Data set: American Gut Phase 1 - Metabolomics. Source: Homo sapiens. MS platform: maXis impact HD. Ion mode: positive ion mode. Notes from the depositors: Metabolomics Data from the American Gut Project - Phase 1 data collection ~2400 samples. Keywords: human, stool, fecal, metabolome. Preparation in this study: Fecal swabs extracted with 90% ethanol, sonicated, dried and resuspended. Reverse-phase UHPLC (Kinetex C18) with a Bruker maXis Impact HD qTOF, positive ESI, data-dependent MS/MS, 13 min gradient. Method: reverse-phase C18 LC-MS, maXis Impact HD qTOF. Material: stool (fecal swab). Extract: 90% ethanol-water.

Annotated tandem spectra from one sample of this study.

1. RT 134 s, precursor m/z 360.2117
118.085 (100, C5H12NO2+), 215.137 (94, C10H19N2O3+ loss of C6H11NO3), 197.128 (50, C10H17N2O2+ loss of C6H13NO4), 243.131 (44, C11H19N2O4+ loss of C5H11NO2), 86.095 (23, C5H12N+), 360.212 (22, C16H30N3O6+ (precursor)), 102.054 (20, C4H8NO2+), 225.128 (20), 358.202 (19), 116.070 (17, C5H10NO2+), 342.204 (16), 244.136 (13), 129.063 (12), 132.096 (11), 130.049 (10, C5H8NO3+), 199.103 (9), 177.107 (8), 231.171 (8), 110.071 (7, C5H8N3+), 201.118 (7), 130.067 (7), 341.224 (7)
-> Ion C16H30N3O6+, likely [M+H]+ of C16H29N3O6; structure open.
Ranked candidates for C16H29N3O6 [M+H]+: Glu-Ile-Val, CCC(C)C(NC(=O)C(N)CCC(=O)O)C(=O)NC(C(=O)O)C(C)C 0.07; Glu-Leu-Val, CC(C)CC(NC(=O)C(N)CCC(=O)O)C(=O)NC(C(=O)O)C(C)C 0.07; something else 0.86

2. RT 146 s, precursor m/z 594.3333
415.254 (100), 594.333 (83, C24H52NO15+ (precursor)), 133.084 (31), 89.058 (18, C4H9O2+), 416.257 (12), 177.111 (10, C8H17O4+), 591.280 (8), 437.238 (7), 592.218 (7), 573.278 (5), 592.292 (5), 581.255 (4), 417.260 (4), 141.055 (4, C7H9O3+), 127.035 (4), 110.060 (4), 134.092 (4), 263.141 (4), 131.071 (3), 327.199 (3)
-> The ion is C24H52NO15+.

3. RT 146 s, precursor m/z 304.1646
201.123 (100, C9H17N2O3+ loss of C7H5N), 144.101 (81, C7H14NO2+ loss of C9H8N2O), 159.090 (70, C10H11N2+ loss of C6H11NO3), 287.138 (69, C16H19N2O3+ loss of NH3), 168.105 (67), 301.138 (66), 304.163 (66, C16H22N3O3+ (precursor)), 132.079 (53, C9H10N+ loss of C7H12N2O3), 102.090 (50, C5H12NO+), 86.096 (45, C5H12N+), 84.080 (41, C5H10N+), 185.128 (35, C9H17N2O2+ loss of C7H5NO), 188.073 (34), 285.144 (32, C16H19N3O2+•), 283.120 (32), 302.187 (24), 184.096 (24, C9H14NO3+ loss of C7H8N2), 160.093 (23), 130.064 (23, C9H8N+ loss of C7H14N2O3), 171.116 (21, C13H15+ loss of C3H7N3O3), 202.105 (21), 252.181 (20)
-> Ion C16H22N3O3+, likely [M+H]+ of C16H21N3O3; structure open.
Ranked candidates for C16H21N3O3 [M+H]+: tryptophylvaline, CC(C)C(NC(=O)C(N)Cc1c[nH]c2ccccc12)C(=O)O 0.19; Val-trp, CC(C)C(N)C(=O)NC(Cc1c[nH]c2ccccc12)C(=O)O 0.16; CC(C)(C)OC(=O)NC(Cc1c[nH]c2ccccc12)C(N)=O 0.05; something else 0.60

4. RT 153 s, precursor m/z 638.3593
638.359 (100, C26H56NO16+ (precursor)), 459.279 (96), 133.085 (34, C6H13O3+), 89.058 (28, C4H9O2+), 460.281 (22), 481.263 (19), 177.110 (14, C8H17O4+), 415.249 (5, C18H39O10+), 619.258 (4), 371.227 (4), 265.161 (3)
-> The ion is C26H56NO16+.

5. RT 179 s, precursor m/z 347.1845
347.185 (100, C20H27O5+ (precursor)), 311.163 (65, C20H23O3+ loss of 2 H2O), 265.157 (22, C19H21O+ loss of CH6O4), 293.155 (22), 161.058 (22, C10H9O2+ loss of C10H18O3), 329.174 (18, C20H25O4+ loss of H2O), 312.167 (18), 145.102 (17), 283.170 (17), 253.123 (14), 147.079 (12, C10H11O+), 173.094 (11, C12H13O+ loss of C8H14O4), 265.119 (11, C18H17O2+ loss of C2H10O3), 255.173 (10, C18H23O+ loss of C2H4O4), 143.085 (9, C11H11+), 294.160 (9), 225.126 (8, C16H17O+ loss of C4H10O4), 209.136 (7, C9H21O5+ loss of C11H6), 159.078 (7), 326.141 (6), 135.115 (6, C10H15+), 163.111 (6, C11H15O+ loss of C9H12O4)
-> The ion is C20H27O5+.

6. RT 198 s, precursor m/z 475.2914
229.154 (100, C11H21N2O3+), 230.156 (15), 120.079 (13, C8H10N+), 219.150 (7), 475.287 (7, C25H39N4O5+ (precursor)), 247.145 (5, C19H19+), 447.238 (4), 133.085 (4)
-> Ion C25H39N4O5+, likely [M+H]+ of C25H38N4O5; structure open.
Ranked candidates for C25H38N4O5 [M+H]+: CCC(C)C(NC(=O)C1CCCN1C(=O)C(Cc1ccccc1)NC(=O)C(N)C(C)C)C(=O)O (in silico) 0.12; CC(C)CC(NC(=O)C1CCCN1C(=O)C(Cc1ccccc1)NC(=O)C(N)C(C)C)C(=O)O (in silico) 0.05; something else 0.83

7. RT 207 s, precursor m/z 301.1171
147.042 (100, C9H7O2+ loss of C7H10N2O2), 283.104 (94, C16H15N2O3+ loss of H2O), 255.112 (63, C15H15N2O2+ loss of CH2O2), 301.119 (53, C16H17N2O4+ (precursor)), 241.096 (39, C14H13N2O2+ loss of C2H4O2), 227.116 (23, C14H15N2O+ loss of C2H2O3), 299.139 (21), 284.109 (20), 148.047 (18), 197.076 (15), 242.104 (14, C14H14N2O2+•), 211.091 (12), 212.101 (12), 213.106 (11), 198.077 (9), 182.089 (9), 119.047 (8, C8H7O+ loss of C8H10N2O3), 240.086 (8), 265.137 (8), 201.130 (8), 226.078 (8), 283.186 (8)
-> Ion C16H17N2O4+, likely [M+H]+ of C16H16N2O4; structure open.

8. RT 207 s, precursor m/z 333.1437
283.106 (100, C16H15N2O3+ loss of CH6O2), 241.097 (76, C14H13N2O2+ loss of C3H8O3), 301.116 (74, C16H17N2O4+ loss of CH4O), 333.144 (61, C17H21N2O5+ (precursor)), 255.111 (50, C15H15N2O2+ loss of C2H6O3), 302.121 (36), 315.132 (24, C17H19N2O4+ loss of H2O), 227.118 (18, C14H15N2O+ loss of C3H6O4), 212.092 (17, C10H14NO4+ loss of C7H7NO), 240.089 (16, C14H12N2O2+•), 256.114 (16), 284.111 (16), 174.091 (13, C11H12NO+ loss of C6H9NO4), 198.080 (12), 211.087 (12), 213.103 (12), 242.099 (12), 231.111 (10, C13H15N2O2+ loss of C4H6O3), 148.076 (9), 162.092 (9), 197.075 (9), 257.127 (8, C15H17N2O2+ loss of C2H4O3)
-> Ion C17H21N2O5+, likely [M+H]+ of C17H20N2O5; structure open.

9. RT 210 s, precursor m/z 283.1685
283.169 (100, C19H23O2+ (precursor)), 147.079 (96, C10H11O+ loss of C9H12O), 173.094 (47, C12H13O+ loss of C7H10O), 265.159 (26, C19H21O+ loss of H2O), 171.081 (20), 187.112 (19), 223.112 (14), 224.123 (13), 159.080 (12, C11H11O+ loss of C8H12O), 97.064 (11, C6H9O+ loss of C13H14O), 209.095 (11, C15H13O+ loss of C4H10O), 239.144 (10), 174.099 (9), 211.109 (6, C15H15O+ loss of C4H8O), 265.117 (6), 236.115 (6), 148.083 (5), 240.147 (5), 225.126 (5), 158.076 (5), 197.097 (5), 195.077 (5)
-> The ion is C19H23O2+.
Ranked candidates: Androsta-1, 4, 6-triene-3, 17-dione, CC12C=CC(=O)C=C1C=CC1C2CCC2(C)C(=O)CCC12 as [M+H]+ 0.14; CC12C=CC(=O)C=C1CCC1C2C(O)CC2(C)C(=O)CCC12 as [M+H-H2O]+ 0.11; 17beta-Hydroxy-3-methoxyestra-1,3,5(10)-trien-16-one, COc1ccc2c(c1)CCC1C2CCC2(C)C(O)C(=O)CC12 as [M+H-H2O]+ 0.04; something else 0.71

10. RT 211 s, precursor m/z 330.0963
177.053 (100, C10H9O3+ loss of C7H7NO3), 145.027 (26, C9H5O2+ loss of C8H11NO4), 178.056 (12)
-> The ion is C17H16NO6+. Likely class: Cinnamic acids and derivatives.

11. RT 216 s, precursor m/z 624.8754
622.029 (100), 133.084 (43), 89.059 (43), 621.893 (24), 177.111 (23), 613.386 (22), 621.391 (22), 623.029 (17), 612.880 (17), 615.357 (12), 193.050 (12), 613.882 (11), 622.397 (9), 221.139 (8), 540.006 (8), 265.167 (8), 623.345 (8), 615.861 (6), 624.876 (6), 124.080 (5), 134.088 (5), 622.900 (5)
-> Unassigned.

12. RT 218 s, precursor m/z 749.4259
339.195 (100, C22H27O3+), 375.216 (53, C22H31O5+), 340.198 (27), 265.159 (24, C19H21O+), 147.080 (16, C10H11O+), 376.219 (13), 173.095 (12, C12H13O+), 321.184 (10, C22H25O2+), 749.423 (9, C44H61O10+ (precursor)), 171.079 (9, C12H11O+), 293.189 (8, C21H25O+), 337.180 (7), 185.095 (7, C13H13O+), 179.106 (7, C11H15O2+), 266.161 (5), 313.178 (5, C20H25O3+), 153.091 (4, C9H13O2+), 263.143 (4), 159.080 (4), 161.095 (3), 239.141 (3), 341.203 (3)
-> The ion is C44H61O10+.

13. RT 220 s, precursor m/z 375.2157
339.195 (100, C22H27O3+ loss of 2 H2O), 265.158 (54, C19H21O+ loss of C3H10O4), 147.079 (41, C10H11O+), 173.095 (19, C12H13O+), 171.079 (19, C12H11O+), 340.198 (18), 185.096 (17, C13H13O+ loss of C9H18O4), 179.105 (15, C11H15O2+ loss of C11H16O3), 293.189 (13, C21H25O+ loss of CH6O4), 239.142 (11, C17H19O+ loss of C5H12O4), 321.182 (11, C22H25O2+ loss of 3 H2O), 159.080 (10, C11H11O+), 313.180 (10, C20H25O3+ loss of C2H6O2), 187.110 (9, C13H15O+ loss of C9H16O4), 266.162 (9), 153.091 (8, C9H13O2+), 161.095 (7, C11H13O+), 133.100 (7, C10H13+), 311.203 (5), 263.145 (5), 121.063 (5, C8H9O+), 109.099 (4, C8H13+)
-> Ion C22H31O5+, likely [M+H]+ of C22H30O5; structure open.

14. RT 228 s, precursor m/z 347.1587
255.111 (100, C15H15N2O2+ loss of C3H8O3), 315.134 (81), 283.105 (41, C16H15N2O3+ loss of C2H8O2), 240.090 (22), 256.115 (19), 215.118 (19, C13H15N2O+ loss of C5H8O4), 241.097 (18, C14H13N2O2+ loss of C4H10O3), 227.117 (15, C14H15N2O+ loss of C4H8O4), 316.137 (15), 210.089 (14, C14H12NO+ loss of C4H11NO4), 284.111 (13), 187.122 (10, C12H15N2+ loss of C6H8O5), 212.094 (10, C13H12N2O+•), 329.173 (8), 213.106 (7), 266.081 (7, C16H12NO3+ loss of C2H11NO2), 211.090 (6), 267.087 (5), 191.074 (5), 167.072 (5), 162.056 (5), 239.074 (5)
-> Ion C18H23N2O5+, likely [M+H]+ of C18H22N2O5; structure open.

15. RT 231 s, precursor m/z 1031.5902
462.267 (100), 480.278 (30), 337.253 (25, C21H37OS+), 463.271 (24), 1031.587 (24, C52H91N2O14S2+ (precursor)), 498.292 (20), 319.240 (10), 516.301 (10), 464.271 (6), 481.279 (6), 227.139 (5), 159.114 (5), 482.283 (5), 133.098 (3), 338.257 (3), 227.183 (3), 499.281 (3), 483.271 (3), 199.148 (3), 320.244 (3), 517.296 (3)
-> The ion is C52H91N2O14S2+.
Ranked candidates for C26H45NO7S [2M+H]+: Taurocholic acid, CC(CCC(=O)NCCS(=O)(=O)O)C1CCC2C3C(O)CC4CC(O)CCC4(C)C3CC(O)C12C 0.30; CC1CC(O)CC2CC(O)C3C(CC(O)C4(C)C(C(C)CCC(=O)NCCS(=O)(=O)O)CCC34)C12 0.03; something else 0.67

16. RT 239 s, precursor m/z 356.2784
338.268 (100, C20H36NO3+ loss of H2O), 356.274 (44, C20H38NO4+ (precursor)), 203.069 (37), 339.275 (28), 135.117 (23, C10H15+), 145.098 (20), 81.067 (16), 173.059 (16), 187.148 (14, C14H19+ loss of C6H19NO4), 91.052 (14), 215.174 (12), 214.151 (12), 119.084 (11, C9H11+), 161.132 (11, C12H17+ loss of C8H21NO4), 320.250 (10), 147.117 (10, C11H15+), 172.941 (10), 337.269 (10), 121.096 (10), 153.124 (10), 149.132 (9, C11H17+), 340.271 (9)
-> The ion is C20H38NO4+.

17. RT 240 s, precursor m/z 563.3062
149.058 (100, C9H9O2+), 133.082 (24), 561.332 (17), 337.249 (16, C24H33O+), 159.077 (14), 147.116 (13, C11H15+), 495.318 (13), 124.081 (13), 177.111 (13, C8H17O4+), 133.102 (12), 561.223 (11), 89.056 (11), 238.144 (10), 338.263 (10), 150.061 (10), 221.136 (10, C10H21O5+), 105.027 (9), 179.104 (9, C11H15O2+), 115.076 (8), 230.161 (8), 326.209 (8), 530.364 (8)
-> The ion is C27H47O12+. This ion alone may not settle the call.

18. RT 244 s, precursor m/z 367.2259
367.225 (100, C24H31O3+ (precursor)), 147.079 (50, C10H11O+), 173.096 (27, C12H13O+ loss of C12H18O2), 171.079 (21, C12H11O+ loss of C12H20O2), 225.125 (14, C16H17O+ loss of C8H14O2), 211.112 (13, C15H15O+ loss of C9H16O2), 185.094 (12, C13H13O+ loss of C11H18O2), 119.085 (11, C9H11+), 159.080 (11, C11H11O+), 181.121 (10, C11H17O2+ loss of C13H14O), 187.108 (10), 207.137 (10, C13H19O2+ loss of C11H12O), 147.116 (10, C11H15+), 163.112 (9), 193.121 (7, C12H17O2+ loss of C12H14O), 189.127 (6, C13H17O+ loss of C11H14O2), 349.219 (6), 161.097 (6), 197.094 (6, C14H13O+ loss of C10H18O2), 148.087 (5, C10H12O+•), 331.204 (5, C24H27O+ loss of 2 H2O), 133.100 (5, C10H13+)
-> The ion is C24H31O3+. Likely class: Steroids and steroid derivatives.

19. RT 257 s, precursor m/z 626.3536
414.300 (100, C26H40NO3+), 432.311 (43, C26H42NO4+ loss of C6H10O7), 450.319 (39, C26H44NO5+ loss of C6H8O6), 415.305 (29), 339.269 (18), 623.032 (17), 321.258 (15), 451.322 (11), 158.081 (9), 626.362 (9), 211.147 (8, C16H19+), 159.115 (7, C12H15+), 433.313 (7), 76.039 (6, C2H6NO2+), 590.316 (6), 215.178 (5, C16H23+), 213.160 (5), 161.133 (5), 340.266 (4), 197.131 (4, C15H17+), 231.176 (4), 201.165 (4)
-> Ion C32H52NO11+, likely [M+H]+ of C32H51NO11; structure open.
Ranked candidates for C32H51NO11 [M+H]+: Glycochenodeoxycholic acid 3-glucuronide, CC(CCC(=O)NCC(=O)O)C1CCC2C3C(O)CC4CC(OC5OC(C(=O)O)C(O)C(O)C5O)CCC4(C)C3CCC12C 0.14; CC(CCC(=O)NCC(=O)O)C1CCC2C3CCC4CC(OC5OC(C(=O)O)C(O)C(O)C5O)CCC4(C)C3CC(O)C12C (in silico) 0.08; something else 0.78

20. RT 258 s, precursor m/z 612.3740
414.300 (100, C26H40NO3+ loss of C6H14O7), 432.310 (41, C26H42NO4+ loss of C6H12O6), 450.322 (40), 415.302 (32), 339.268 (21, C24H35O+), 451.326 (12), 321.257 (10, C24H33+), 215.178 (9, C16H23+), 433.312 (8), 340.271 (6), 158.080 (5, C7H12NO3+), 416.304 (4), 211.148 (4, C16H19+), 229.161 (4), 301.152 (4), 147.115 (4), 202.179 (3), 173.132 (3)
-> Ion C32H54NO10+, likely [M+H]+ of C32H53NO10; structure open.
Ranked candidates for C32H53NO10 [M+H]+: CC(CCC(=O)NCC(=O)O)C1CCC2C3C(O)CC4CC(OC5OC(CO)C(O)C(O)C5O)CCC4(C)C3CCC12C (in silico) 0.09; CC(CCC(=O)NCC(=O)O)C1CCC2C3CCC4CC(OC5OC(CO)C(O)C(O)C5O)CCC4(C)C3CC(O)C12C 0.06; CC(CCC(=O)NCC(=O)O)C1CCC2C3C(OC4OC(CO)C(O)C(O)C4O)CC4CC(O)CCC4(C)C3CCC12C (in silico) 0.03; something else 0.82

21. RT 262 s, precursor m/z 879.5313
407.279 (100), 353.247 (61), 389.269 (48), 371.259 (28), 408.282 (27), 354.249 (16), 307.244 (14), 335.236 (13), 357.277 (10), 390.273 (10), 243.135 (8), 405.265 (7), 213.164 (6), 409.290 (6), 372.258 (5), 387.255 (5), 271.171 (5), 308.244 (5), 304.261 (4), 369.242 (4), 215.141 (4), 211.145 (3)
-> Unknown.

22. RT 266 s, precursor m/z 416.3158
416.315 (100, C26H42NO3+ (precursor)), 76.038 (36, C2H6NO2+), 323.275 (27), 414.302 (23), 341.283 (19, C24H37O+ loss of C2H5NO2), 229.191 (12), 173.133 (10), 342.287 (10, C24H38O+•), 187.146 (10, C14H19+), 227.177 (9, C17H23+ loss of C9H19NO3), 213.162 (8, C16H21+), 85.065 (7, C5H9O+), 324.274 (7), 149.131 (7, C11H17+), 107.084 (7, C8H11+), 135.115 (7, C10H15+), 203.179 (6, C15H23+), 147.116 (6, C11H15+), 161.134 (6), 215.180 (6), 175.148 (6), 201.164 (6, C15H21+)
-> Glycolithocholic acid, CC(CCC(=O)NCC(=O)O)C1CCC2C3CCC4CC(O)CCC4(C)C3CCC12C or a close isomer (C26H43NO4, [M+H-H2O]+).
Ranked candidates for C26H43NO4 [M+H-H2O]+: Glycolithocholic acid, CC(CCC(=O)NCC(=O)O)C1CCC2C3CCC4CC(O)CCC4(C)C3CCC12C 0.46; something else 0.54

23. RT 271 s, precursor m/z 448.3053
448.305 (100, C26H42NO5+ (precursor)), 309.258 (28, C23H33+ loss of C3H9NO5), 355.263 (19, C24H35O2+ loss of C2H7NO3), 446.290 (18), 430.299 (17), 373.271 (13, C24H37O3+ loss of C2H5NO2), 145.100 (10, C11H13+), 310.262 (9), 356.265 (9), 429.304 (9), 337.253 (8, C24H33O+ loss of C2H9NO4), 147.116 (7, C11H15+), 325.251 (7, C23H33O+ loss of C3H9NO4), 199.148 (6, C15H19+), 431.299 (5), 371.255 (5, C24H35O3+ loss of C2H7NO2), 159.115 (4, C12H15+), 245.151 (4, C16H21O2+), 161.128 (4), 319.243 (4), 412.292 (4), 215.177 (4, C16H23+)
-> The ion is C26H42NO5+.

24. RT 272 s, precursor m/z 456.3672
385.307 (100, C26H41O2+ loss of H9NO3), 403.322 (34), 199.149 (18), 85.065 (16, C5H9O+), 177.125 (14, C12H17O+), 187.149 (14), 119.085 (14, C9H11+), 401.300 (13), 404.330 (12), 209.095 (12), 163.148 (12, C12H19+), 81.070 (12, C6H9+), 454.316 (11), 456.373 (11), 368.297 (11), 173.128 (11), 421.325 (10), 441.298 (10), 126.025 (10), 386.300 (10), 133.098 (9), 147.113 (9)
-> The ion is C26H50NO5+. Likely class: Steroids and steroid derivatives.
Ranked candidates for C26H46O5 [M+NH4]+: CC(O)C(O)CCC(C)C1CCC2C3C(O)CC4CC(O)CCC4(C)C3CC(O)C12C 0.31; CC(CCC(O)CCO)C1CCC2C3C(O)CC4CC(O)CCC4(C)C3CC(O)C12C 0.08; something else 0.61

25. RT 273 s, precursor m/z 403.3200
385.307 (100, C26H41O2+ loss of H2O), 386.310 (33), 403.317 (32, C26H43O3+ (precursor)), 145.099 (17), 367.306 (17), 215.184 (16), 159.116 (15, C12H15+), 173.133 (15, C13H17+), 161.132 (14, C12H17+), 349.289 (14), 185.133 (13), 209.139 (13), 119.083 (12), 163.146 (12, C12H19+), 213.163 (11, C16H21+ loss of C10H22O3), 95.084 (10, C7H11+), 133.098 (8), 275.198 (8, C18H27O2+ loss of C8H16O), 239.180 (8), 253.193 (7), 227.179 (7, C17H23+ loss of C9H20O3), 401.299 (7)
-> The ion is C26H43O3+.
